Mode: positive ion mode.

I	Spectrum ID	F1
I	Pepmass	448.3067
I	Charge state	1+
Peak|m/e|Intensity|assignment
1|76.0395|0.76|C2H6NO2+
2|81.0700|0.35|C6H9+
3|85.0648|0.16|C5H9O+
4|95.0855|0.29|C7H11+
5|105.0698|0.16|C8H9+
6|107.0856|0.29|C8H11+
7|109.1012|0.23|C8H13+
8|119.0856|0.25|C9H11+
9|121.1013|0.23|C9H13+
10|131.0857|0.16|C10H11+
11|133.1013|0.21|C10H13+
12|135.1169|0.16|C10H15+
13|145.1013|0.30|C11H13+
14|147.1170|0.25|C11H15+
15|157.1011|0.19|C12H13+
16|158.0811|0.32|C7H12NO3+ (*C(C)CCC(O)=NCC(=O)O)
17|159.1168|0.37|C12H15+
18|161.1324|0.19|C12H17+
19|171.1170|0.17|C13H15+
20|185.1325|0.19|C14H17+
21|199.1482|0.26|C15H19+
22|209.1326|0.44|C16H17+
23|211.1485|0.22|C16H19+
24|213.1639|0.36|C16H21+
25|227.1435|0.33|C16H19O+
26|227.1831|0.20|
27|253.1946|0.26|
28|271.2051|0.31|
29|287.2002|0.17|
30|319.2415|0.56|C24H31+
31|337.2520|0.98|C24H33O+
32|338.2553|0.26|
33|395.2951|0.29|
34|412.2852|1.00|C26H38NO3+ (2 H2O lost)
35|413.3008|0.36|
36|430.2977|0.19|C26H40NO4+ (H2O lost)
Assignment: Putatively glycocholic acid (C26H43NO6, [M+H-H2O]+): OC1CCC2(C)C(C1)CC(O)C1C2CC(O)C2(C)C(C(C)CCC(O)=NCC(=O)O)CCC12. Class: Lipids and lipid-like molecules > Steroids and steroid derivatives. RT 209 s.

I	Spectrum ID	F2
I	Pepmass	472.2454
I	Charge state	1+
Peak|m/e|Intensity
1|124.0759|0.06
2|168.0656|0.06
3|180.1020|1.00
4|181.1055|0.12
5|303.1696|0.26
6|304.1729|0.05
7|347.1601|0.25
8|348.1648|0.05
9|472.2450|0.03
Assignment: Unassigned. RT 196 s.

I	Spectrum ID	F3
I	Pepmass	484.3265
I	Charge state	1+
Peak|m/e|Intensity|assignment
1|70.0654|0.10|C4H8N+
2|81.0700|0.11|C6H9+
3|86.0974|0.12|C5H12N+
4|93.0708|0.08|C7H9+
5|95.0855|0.16|C7H11+
6|105.0699|0.07|C8H9+
7|107.0855|0.11|C8H11+
8|109.1014|0.08|C8H13+
9|119.0857|0.10|C9H11+
10|121.1016|0.09|C9H13+
11|123.0821|0.07|
12|133.1031|0.07|
13|145.1012|0.12|C11H13+
14|147.1170|0.09|C11H15+
15|157.1011|0.12|C12H13+
16|159.1190|0.13|
17|171.1168|0.07|C13H15+
18|180.1047|0.12|
19|197.1361|0.07|
20|199.1486|0.07|C15H19+
21|209.1327|0.07|C16H17+
22|211.1487|0.10|C16H19+
23|215.1456|0.10|
24|271.1735|0.07|
25|317.2262|0.08|
26|335.2366|0.25|C24H31O+
27|336.2399|0.07|
28|343.2628|0.08|C23H35O2+
29|351.2323|0.08|C24H31O2+
30|353.2473|1.00|C24H33O2+
31|354.2508|0.28|
32|359.1600|0.16|
33|369.2430|0.09|C24H33O3+
34|371.2581|0.97|C24H35O3+
35|372.2612|0.29|
36|389.2689|0.15|C24H37O4+ (C2H9NO3 lost)
Assignment: Composition C26H46NO7+; not identified further. This ion alone may not settle the call. RT 207 s.

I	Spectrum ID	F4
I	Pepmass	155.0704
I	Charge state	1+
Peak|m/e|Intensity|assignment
1|55.0551|0.03|C4H7+
2|67.0545|0.06|C5H7+ (C3H4O3 lost)
3|68.0502|0.01|
4|69.0702|0.02|C5H9+ (C3H2O3 lost)
5|71.0495|0.02|C4H7O+ (C4H4O2 lost)
6|72.9374|0.04|
7|79.0544|0.07|C6H7+ (C2H4O3 lost)
8|81.0700|0.28|C6H9+ (C2H2O3 lost)
9|82.0741|0.03|
10|83.0492|0.29|C5H7O+ (C3H4O2 lost)
11|84.0526|0.02|
12|85.0655|0.01|C5H9O+ (C3H2O2 lost)
13|86.0965|0.03|
14|90.9476|0.02|
15|91.0549|0.01|
16|93.0708|0.01|C7H9+ (CH2O3 lost)
17|95.0491|0.03|C6H7O+ (C2H4O2 lost)
18|95.0613|0.02|
19|95.0856|0.03|
20|108.0821|0.01|
21|109.0649|0.10|C7H9O+ (CH2O2 lost)
22|109.1013|0.04|
23|110.0610|0.02|
24|110.0714|0.15|
25|111.0806|0.03|C7H11O+ (CO2 lost)
26|112.0400|0.01|
27|113.0610|0.02|C6H9O2+ (C2H2O lost)
28|113.9637|0.07|
29|114.0550|0.02|
30|127.0756|0.02|C7H11O2+ (CO lost)
31|131.9743|0.04|
32|137.0618|0.01|
33|137.0979|0.01|
34|138.0558|0.01|
35|155.0703|1.00|precursor
Assignment: Composition C8H11O3+; not identified further. RT 160 s.
Possible structures for C8H10O3 [M+H]+ (probability): 30% hexahydrophthalic anhydride, O=C1OC(=O)C2CCCCC12; 70% none of these

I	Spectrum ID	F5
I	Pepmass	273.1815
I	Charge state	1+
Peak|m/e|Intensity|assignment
1|55.0547|0.02|
2|69.0701|0.04|C5H9+
3|70.0654|0.07|C4H8N+
4|72.0810|0.55|C4H10N+
5|73.0843|0.03|
6|84.0447|0.02|
7|84.0809|0.07|C5H10N+
8|86.0965|0.79|C5H12N+
9|87.0997|0.04|
10|110.0713|0.04|
11|114.0915|1.00|C6H12NO+
12|115.0949|0.07|
13|116.0709|0.02|
14|118.0864|0.07|C5H12NO2+
15|120.0809|0.08|C8H10N+
16|128.1071|0.19|C7H14NO+
17|129.1024|0.02|
18|132.1021|0.62|C6H14NO2+
19|133.1059|0.05|
20|142.0865|0.25|C7H12NO2+
21|156.1019|0.04|C8H14NO2+
22|175.1189|0.02|
23|199.0390|0.05|
Assignment: Ion C13H25N2O4+, likely [M+H]+ of C13H24N2O4; structure open. Class: Carboxylic acids and derivatives. RT 152 s.

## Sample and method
Source: Mus musculus
Acquired on: Q-Exactive
Preparation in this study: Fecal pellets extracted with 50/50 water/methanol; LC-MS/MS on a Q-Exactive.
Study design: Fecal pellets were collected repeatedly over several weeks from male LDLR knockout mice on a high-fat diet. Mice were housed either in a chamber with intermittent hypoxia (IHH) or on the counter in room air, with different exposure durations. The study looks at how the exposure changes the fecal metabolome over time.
Run details: time: collection 17; setting: On counter; material: feces; genotype: LDLR knockout; medium: high-fat diet; treatment: room air control; extract: 50/50 water/methanol; latitude and longitude as deposited: 32.84 N, 117.26 W; dose: 8 weeks; cage: 4
Data set: Mouse Fecal Metabolites
